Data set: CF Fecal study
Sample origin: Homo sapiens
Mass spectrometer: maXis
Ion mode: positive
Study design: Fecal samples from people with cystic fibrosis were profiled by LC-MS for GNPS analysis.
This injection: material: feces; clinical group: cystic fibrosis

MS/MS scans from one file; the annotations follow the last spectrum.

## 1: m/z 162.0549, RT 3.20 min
89.038/54 [C7H5+]
116.049/610 [C8H6N+]
126.034/79
144.044/312 [C9H6NO+]
145.049/81
162.055/1000 [precursor]
## 2: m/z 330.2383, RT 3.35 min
110.074/77
119.048/97
119.069/58
120.082/57
132.102/91 [C6H14NO2+]
136.074/103
167.095/42
168.083/40
171.149/1000 [C9H19N2O+]
172.153/131
173.129/480 [C8H17N2O2+]
174.130/120
184.133/63 [C10H18NO2+]
185.165/580 [C10H21N2O+]
186.166/72
197.124/62
199.073/40
199.143/907 [C10H19N2O2+]
200.148/198
201.123/223 [C9H17N2O3+]
205.098/42
213.159/516 [C11H21N2O2+]
214.163/90
217.154/211 [C10H21N2O3+]
223.107/59
229.151/54
230.089/39
231.170/195 [C11H23N2O3+]
231.202/80
232.176/49
247.156/42
260.186/63 [C13H26NO4+]
287.151/44
312.229/79 [C16H30N3O3+]
317.121/69
330.239/146 [precursor]
## 3: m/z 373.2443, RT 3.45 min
101.070/167 [C4H9N2O+]
113.070/125
120.080/145
131.115/114
132.102/1000 [C6H14NO2+]
141.067/95
149.060/89 [C9H9O2+]
169.132/90
170.116/186
185.125/191
185.165/130 [C10H21N2O+]
189.121/117
196.144/341 [C10H18N3O+]
197.128/670 [C10H17N2O2+]
198.132/142
214.157/292
215.140/991 [C10H19N2O3+]
216.145/203
223.029/110
224.138/118 [C11H18N3O2+]
225.126/494 [C14H15N3+•]
226.131/100
242.152/717
243.133/755 [C11H19N2O4+]
245.097/98
245.186/337 [C12H25N2O3+]
260.160/134 [C11H22N3O4+]
261.158/127
269.104/93
279.133/97
310.207/101
338.206/207 [C17H28N3O4+]
355.234/858 [C17H31N4O4+]
356.221/232
357.220/129
373.245/455 [precursor]
## 4: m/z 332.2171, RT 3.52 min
120.081/89 [C8H10N+]
129.101/66 [C6H13N2O+]
132.045/65 [C8H6NO+]
132.101/98 [C6H14NO2+]
149.064/66
157.075/60
158.060/61 [C10H8NO+]
159.092/54 [C10H11N2+]
165.090/44
171.146/60
173.129/1000 [C8H17N2O2+]
174.137/59
175.085/83
178.137/40
187.113/48
199.181/53 [C11H23N2O+]
201.123/447 [C9H17N2O3+]
202.123/40 [C13H16NO+]
219.133/48
221.092/177
222.096/40
243.146/45
245.186/60 [C12H25N2O3+]
283.130/40
316.167/65
## 5: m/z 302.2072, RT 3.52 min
110.072/62 [C5H8N3+]
120.078/48 [C3H10N3O2+]
129.101/35
132.101/205 [C6H14NO2+]
143.118/1000 [C7H15N2O+]
144.120/118
146.060/27
159.088/35
165.054/26
171.112/604 [C8H15N2O2+]
172.114/65
180.101/73
199.205/34
245.186/56 [C12H25N2O3+]
252.101/30
257.008/44
262.019/42
275.127/31
286.110/27
293.216/31
## 6: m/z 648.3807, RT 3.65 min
99.043/66
111.044/58 [C6H7O2+]
125.059/20
127.038/18
129.053/30
131.070/23
133.086/222 [C6H13O3+]
136.074/16
137.060/33
138.063/16
151.099/26
155.070/86 [C8H11O3+]
173.081/21
175.098/28
177.114/32
217.108/18
221.138/54 [C10H21O5+]
243.123/39 [C12H19O5+]
261.129/21
287.151/37
305.158/30
331.172/25
349.188/22
393.210/37
419.228/16
437.237/16
481.273/23
525.296/18
543.298/18
587.328/27
631.354/926 [C28H55O15+]
631.422/23
632.358/215
633.360/104
645.378/20
648.381/1000 [precursor]
## 7: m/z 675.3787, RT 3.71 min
99.042/47
133.085/198 [C6H13O3+]
134.092/67
143.114/38
155.070/103 [C8H11O3+]
173.079/62
177.112/121 [C8H17O4+]
199.095/65 [C10H15O4+]
203.122/46
213.111/53
215.142/45
221.139/39 [C10H21O5+]
227.071/42 [C14H11O3+]
239.151/36
243.118/57
261.134/54 [C12H21O6+]
263.145/54
265.163/79 [C12H25O6+]
279.136/36 [C19H19O2+]
287.150/47
305.160/76 [C14H25O7+]
327.199/43
349.186/54 [C16H29O8+]
357.210/46 [C15H33O9+]
393.211/103 [C18H33O9+]
437.238/61 [C20H37O10+]
481.262/39 [C22H41O11+]
499.273/49 [C22H43O12+]
543.304/36
569.317/43 [C26H49O13+]
587.328/120 [C26H51O14+]
631.350/47 [C28H55O15+]
672.370/40
672.387/40
673.340/73
675.379/1000 [precursor]
## 8: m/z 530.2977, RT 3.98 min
117.070/39
120.080/90 [C8H10N+]
127.087/236 [C6H11N2O+]
128.091/42
132.100/41
133.080/51
155.081/267 [C7H11N2O2+]
155.108/44
156.087/44 [C5H10N5O+]
159.090/46
171.116/36
172.117/27
177.105/35
183.111/44
187.145/41 [C9H19N2O2+]
201.122/38
215.136/45
229.155/1000 [C11H21N2O3+]
230.160/145
231.163/31
245.129/40
246.154/47
256.145/32
263.138/37
274.155/54 [C15H20N3O2+]
279.174/31
284.135/51 [C11H18N5O4+]
302.150/88 [C16H20N3O3+]
303.154/46 [C13H23N2O6+]
318.182/50 [C17H24N3O3+]
376.223/136 [C20H30N3O4+]
399.205/52
400.218/32
401.204/34
485.294/30
530.295/749 [precursor]
## 9: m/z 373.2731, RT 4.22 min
91.053/103 [C7H7+]
107.081/84
117.070/65 [C9H9+]
131.085/64 [C10H11+]
143.086/88 [C11H11+]
145.099/109
147.116/119 [C11H15+]
149.136/66
151.113/70 [C10H15O+]
161.134/66
167.074/71
169.102/64
171.114/72
173.132/72 [C13H17+]
185.133/83 [C14H17+]
187.147/124 [C14H19+]
197.128/63
199.148/274 [C15H19+]
209.118/76 [C12H17O3+]
213.162/128
215.145/88
227.184/148
239.183/71
241.192/77
253.198/76
261.152/78
261.183/108 [C17H25O2+]
295.243/80 [C22H31+]
301.216/65 [C20H29O2+]
319.238/69
337.252/72 [C24H33O+]
338.253/65
355.262/1000 [C24H35O2+]
356.268/365
357.271/88
373.275/539 [precursor]
## 10: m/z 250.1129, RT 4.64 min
134.046/426 [C5H4N5+]
165.022/212 [C6H5N4S+]
166.026/52
167.026/106 [C5H5N5S+•]
182.049/1000 [C6H8N5S+]
182.080/35
183.051/135
184.046/117
194.049/251 [C7H8N5S+]
250.112/989 [precursor]
## 11: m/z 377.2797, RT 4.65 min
105.071/57 [C8H9+]
121.102/69
128.065/55
129.069/64
141.068/66
143.087/85
145.101/79 [C11H13+]
147.079/144
149.060/59 [C9H9O2+]
167.087/60
169.102/81 [C13H13+]
171.080/58 [C12H11O+]
171.119/69
173.096/100 [C12H13O+]
175.075/82 [C11H11O2+]
175.113/54 [C12H15O+]
180.101/52 [C10H14NO2+]
187.112/122 [C13H15O+]
201.127/81 [C14H17O+]
211.113/56
215.110/67
215.175/58 [C11H23N2O2+]
225.163/62
243.176/93
271.168/59
283.181/56
288.197/56 [C18H26NO2+]
321.219/58
339.230/102
342.242/144 [C22H32NO2+]
343.249/57
357.266/101
359.269/996 [C22H35N2O2+]
360.273/286
361.273/78
377.279/1000 [precursor]
## 12: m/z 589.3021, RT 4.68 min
121.088/18
255.112/13
299.138/104 [C17H19N2O3+]
300.140/20
301.155/30 [C17H21N2O3+]
314.159/15 [C15H24NO6+]
331.164/13
332.173/18
333.183/116
334.188/32
343.167/55 [C19H23N2O4+]
344.170/21
346.191/198 [C22H24N3O+]
347.194/35
348.207/174 [C22H26N3O+]
349.210/54
362.224/14
374.185/13
392.196/78 [C23H26N3O3+]
393.198/25
404.198/15
405.204/68
406.211/172 [C24H28N3O3+]
407.217/37
420.226/16
421.235/76
422.237/15
447.213/42 [C26H29N3O4+•]
450.201/21 [C25H28N3O5+]
462.200/22 [C26H28N3O5+]
464.217/352 [C26H30N3O5+]
465.222/157
466.231/102 [C26H32N3O5+]
467.236/29
587.286/32
589.302/1000 [precursor]
## 13: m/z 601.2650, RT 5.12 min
243.111/49
255.116/27
271.143/56 [C16H19N2O2+]
285.083/28
285.122/68
299.139/1000 [C17H19N2O3+]
300.141/228
301.122/31
301.149/53
303.135/110 [C16H19N2O4+]
313.147/42
344.177/31
345.179/25
404.187/33
599.279/25
601.261/113 [precursor]
## 14: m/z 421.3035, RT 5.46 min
95.084/78
107.084/76
114.091/76 [C6H12NO+]
121.064/52 [C8H9O+]
129.071/50
147.077/98 [C5H11N2O3+]
151.076/71 [C9H11O2+]
175.071/93 [C6H11N2O4+]
175.116/82
185.129/50 [C9H17N2O2+]
227.114/55
255.173/71
291.168/77
356.269/51
403.295/1000 [C24H39N2O3+]
404.298/120
419.244/63
## 15: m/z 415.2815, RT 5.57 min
107.085/46 [C8H11+]
121.101/51 [C9H13+]
131.087/47
133.102/40
135.117/112 [C10H15+]
136.121/34
143.085/39
145.103/33
147.117/125 [C11H15+]
148.116/33
149.131/49 [C11H17+]
161.134/83
162.134/43
163.149/35
175.147/49 [C13H19+]
187.148/38
201.163/61 [C15H21+]
209.156/42
215.178/35
219.170/33
243.210/37
247.167/73 [C14H24NaO2+]
261.185/63 [C17H25O2+]
339.268/123 [C24H35O+]
340.269/43
357.280/1000 [C24H37O2+]
358.282/297
363.305/40
375.289/80
376.294/57
381.317/102
382.318/32
399.324/70
400.327/41
413.267/66
415.281/674 [precursor]
## 16: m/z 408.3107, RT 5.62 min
107.085/59 [C8H11+]
109.101/79 [C8H13+]
119.086/70 [C9H11+]
133.102/77 [C10H13+]
145.101/402 [C11H13+]
147.118/123
149.132/160 [C11H17+]
157.100/85
159.116/200 [C12H15+]
161.133/75 [C12H17+]
171.120/61
173.129/63
185.134/64
187.146/72
199.147/211 [C15H19+]
201.166/89
209.133/53
213.166/133
215.179/152 [C16H23+]
227.179/94
241.196/61
245.152/67
247.168/55
259.169/66
309.258/426 [C23H33+]
310.261/127
319.243/66
337.252/122 [C24H33O+]
338.255/62
355.263/580 [C24H35O2+]
356.267/185
373.274/1000 [C24H37O3+]
374.277/276
375.278/53
391.283/880 [C24H39O4+]
392.287/185
## 17: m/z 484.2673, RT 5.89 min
95.084/26
98.985/58 [H4O4P+]
106.049/79
109.099/30
125.131/17
137.131/18
155.010/82 [C3H8O5P+]
173.019/61
186.017/20
225.220/32
238.254/16
260.053/34
266.243/37
299.258/1000 [C18H35O3+]
300.260/133
312.251/76
313.254/16
337.227/16
357.286/14
379.223/279 [C18H36O6P+]
380.226/75
409.279/22
447.213/25
466.253/83
467.258/57
484.268/102 [precursor]
## 18: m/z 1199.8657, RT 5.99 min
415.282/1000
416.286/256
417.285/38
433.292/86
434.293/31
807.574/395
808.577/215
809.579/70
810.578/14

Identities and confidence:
1 (162.0549): The ion is C9H8NO2+.
2 (330.2383): Likely formula C16H31N3O4 ([M+H]+, ion C16H32N3O4+).
Structure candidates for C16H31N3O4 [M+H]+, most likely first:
- Val-Val-Ile, CCC(C)C(NC(=O)C(NC(=O)C(N)C(C)C)C(C)C)C(=O)O, p=16%
- Val-Val-Leu, CC(C)CC(NC(=O)C(NC(=O)C(N)C(C)C)C(C)C)C(=O)O, p=12%
- none of these, p=72%
3 (373.2443): Likely formula C17H32N4O5 ([M+H]+, ion C17H33N4O5+).
4 (332.2171): Likely formula C15H29N3O5 ([M+H]+, ion C15H30N3O5+). Class: Carboxylic acids and derivatives.
Structure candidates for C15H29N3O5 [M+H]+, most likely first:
- Ser-Leu-Leu, CC(C)CC(NC(=O)C(CC(C)C)NC(=O)C(N)CO)C(=O)O, p=23%
- Ser-Leu-Ile, CCC(C)C(NC(=O)C(CC(C)C)NC(=O)C(N)CO)C(=O)O, p=9%
- Ser-Ile-Leu, CCC(C)C(NC(=O)C(N)CO)C(=O)NC(CC(C)C)C(=O)O, p=7%
- Ser-Ile-Ile, CCC(C)C(NC(=O)C(NC(=O)C(N)CO)C(C)CC)C(=O)O, p=5%
- none of these, p=56%
5 (302.2072): Likely formula C14H27N3O4 ([M+H]+, ion C14H28N3O4+).
Structure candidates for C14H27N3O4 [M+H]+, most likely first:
- Gly-Leu-Leu, CC(C)CC(NC(=O)C(CC(C)C)NC(=O)CN)C(=O)O, p=7%
- Gly-Leu-Ile, CCC(C)C(NC(=O)C(CC(C)C)NC(=O)CN)C(=O)O, p=6%
- CC(C)CC(N)C(=O)NCC(=O)NC(CC(C)C)C(=O)O, p=5%
- none of these, p=82%
6 (648.3807): Likely formula C28H54O15 ([M+NH4]+, ion C28H58NO15+).
Structure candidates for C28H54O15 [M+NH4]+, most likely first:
- OCCOCCOCCOCCOCCOCCOC1COC2C(OCCOCCOCCOCCOCCO)COC12 (in silico), p=8%
- O=C(O)CCCCC(=O)OCCOCCOCCOCCOCCOCCOCCOCCOCCOCCOCCO, p=5%
- none of these, p=87%
7 (675.3787): The ion is C30H59O16+. This ion alone may not settle the call.
8 (530.2977): Likely formula C27H39N5O6 ([M+H]+, ion C27H40N5O6+). Class: Polypeptides.
Structure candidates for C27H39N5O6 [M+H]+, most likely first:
- CCC(C)C(NC(=O)C1CCCN1C(=O)C(Cc1ccccc1)NC(=O)C1CCCN1C(=O)CN)C(=O)O, p=49%
- CC(C)CC(NC(=O)C1CCCN1C(=O)C(Cc1ccccc1)NC(=O)C1CCCN1C(=O)CN)C(=O)O, p=21%
- none of these, p=30%
9 (373.2731): The ion is C24H37O3+. Class: Steroids and steroid derivatives.
10 (250.1129): Likely formula C11H15N5S ([M+H]+, ion C11H16N5S+). Class: Imidazopyrimidines.
Structure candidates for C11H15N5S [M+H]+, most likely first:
- N-(3-methylbut-2-enyl)-2-methylsulfanyl-7H-purin-6-amine, CSc1nc(NCC=C(C)C)c2[nH]cnc2n1, p=34%
- none of these, p=66%
11 (377.2797): The ion is C22H37N2O3+.
12 (589.3021): Likely formula C33H40N4O6 ([M+H]+, ion C33H41N4O6+). Class: Tetrapyrroles and derivatives.
Structure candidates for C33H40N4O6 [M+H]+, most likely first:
- CC=C1C(=Cc2[nH]c(C=C3N=C(CC4NC(=O)C(CC)=C4C)C(C)=C3CCC(=O)O)c(CCC(=O)O)c2C)NC(=O)C1C (in silico), p=11%
- none of these, p=89%
13 (601.2650): Likely formula C33H36N4O7 ([M+H]+, ion C33H37N4O7+). Class: Tetrapyrroles and derivatives.
14 (421.3035): The ion is C24H41N2O4+.
15 (415.2815): The ion is C24H40NaO4+. Class: Steroids and steroid derivatives. May be an in-source fragment.
16 (408.3107): C24H38O4, [M+NH4]+: 12-Ketolithocholic acid or an isomer (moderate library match). CC(CCC(=O)O)C1CCC2C3CCC4CC(O)CCC4(C)C3CC(=O)C12C. Belongs to Lipids and lipid-like molecules / Steroids and steroid derivatives.
17 (484.2673): The ion is C21H43NO9P+. Class: Glycerophospholipids.
18 (1199.8657): Unassigned.
